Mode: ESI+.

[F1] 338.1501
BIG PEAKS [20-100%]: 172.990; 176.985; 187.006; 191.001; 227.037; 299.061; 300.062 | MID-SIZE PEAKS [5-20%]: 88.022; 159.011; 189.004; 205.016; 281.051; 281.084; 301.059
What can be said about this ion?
Unassigned. RT 3256 s.

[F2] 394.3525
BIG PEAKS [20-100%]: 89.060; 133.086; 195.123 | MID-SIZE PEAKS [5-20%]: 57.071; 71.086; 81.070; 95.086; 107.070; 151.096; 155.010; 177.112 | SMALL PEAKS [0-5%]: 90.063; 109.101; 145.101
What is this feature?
Ion C21H48NO5+, likely [M+NH4]+ of C21H44O5; structure open. Class: Organooxygen compounds. RT 3258 s.
Possible structures for C21H44O5 [M+NH4]+ (probability): 2-[2-[2-(2-tridecoxyethoxy)ethoxy]ethoxy]ethanol, CCCCCCCCCCCCCOCCOCCOCCOCCO (9%); 2-[2-[2-(2-tridecan-7-yloxyethoxy)ethoxy]ethoxy]ethanol, CCCCCCC(CCCCCC)OCCOCCOCCOCCO (6%); CCCCCCCCCCCC(C)OCCOCCOCCOCCO (in silico) (4%); not listed (81%)
Assigned peaks: 57.071 = C4H9+; 71.086 = C5H11+; 81.070 = C6H9+; 95.086 = C7H11+; 107.070 = C4H11O3+; 109.101 = C8H13+; 145.101 = C11H13+; 151.096 = C6H15O4+; 195.123 = C8H19O5+

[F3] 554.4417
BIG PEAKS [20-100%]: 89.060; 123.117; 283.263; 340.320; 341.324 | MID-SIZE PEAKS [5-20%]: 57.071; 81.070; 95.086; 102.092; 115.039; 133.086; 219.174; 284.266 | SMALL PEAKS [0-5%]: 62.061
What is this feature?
Composition C32H60NO6+; not identified further. Class: Fatty Acyls. RT 3259 s.
Assigned peaks: 57.071 = C4H9+; 62.061 = C2H8NO+; 81.070 = C6H9+; 95.086 = C7H11+; 102.092 = C5H12NO+; 115.039 = C5H7O3+; 123.117 = C9H15+; 219.174 = C15H23O+; 283.263 = C18H35O2+; 340.320 = C21H42NO2+

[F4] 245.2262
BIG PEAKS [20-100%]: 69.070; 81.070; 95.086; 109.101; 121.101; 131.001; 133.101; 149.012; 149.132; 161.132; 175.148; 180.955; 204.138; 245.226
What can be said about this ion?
Composition C18H29+; not identified further. RT 3261 s.
Possible structures for C18H30O [M+H-H2O]+ (probability): octadeca-7,9,12,15-tetraen-6-ol, CCC=CCC=CCC=CC=CC(O)CCCCC (44%); octadeca-3,6,10,12-tetraen-9-ol, CCC=CCC=CCC(O)C=CC=CCCCCC (6%); octadeca-4,6,9,12-tetraen-3-ol, CCCCCC=CCC=CCC=CC=CC(O)CC (4%); not listed (46%)
Assigned peaks: 69.070 = C5H9+; 81.070 = C6H9+; 95.086 = C7H11+; 109.101 = C8H13+; 121.101 = C9H13+; 133.101 = C10H13+; 149.132 = C11H17+; 161.132 = C12H17+; 175.148 = C13H19+; 245.226 = precursor

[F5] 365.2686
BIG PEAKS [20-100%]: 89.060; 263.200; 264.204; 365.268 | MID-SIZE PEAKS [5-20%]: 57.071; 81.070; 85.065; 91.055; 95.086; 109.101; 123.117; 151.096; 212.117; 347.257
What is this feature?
Ion C22H37O4+, likely [M+H]+ of C22H36O4; structure open. RT 3269 s.
Assigned peaks: 57.071 = C4H9+; 81.070 = C6H9+; 85.065 = C5H9O+; 91.055 = C7H7+; 95.086 = C7H11+; 109.101 = C8H13+; 123.117 = C9H15+; 151.096 = C6H15O4+; 263.200 = C17H27O2+; 365.268 = precursor

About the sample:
Organism: Nelumbo nucifera
Acquired on: Q Exactive
Study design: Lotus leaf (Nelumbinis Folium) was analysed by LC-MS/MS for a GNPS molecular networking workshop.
Sample metadata: method: Q Exactive; material: leaf
Title: Workshop molecular network
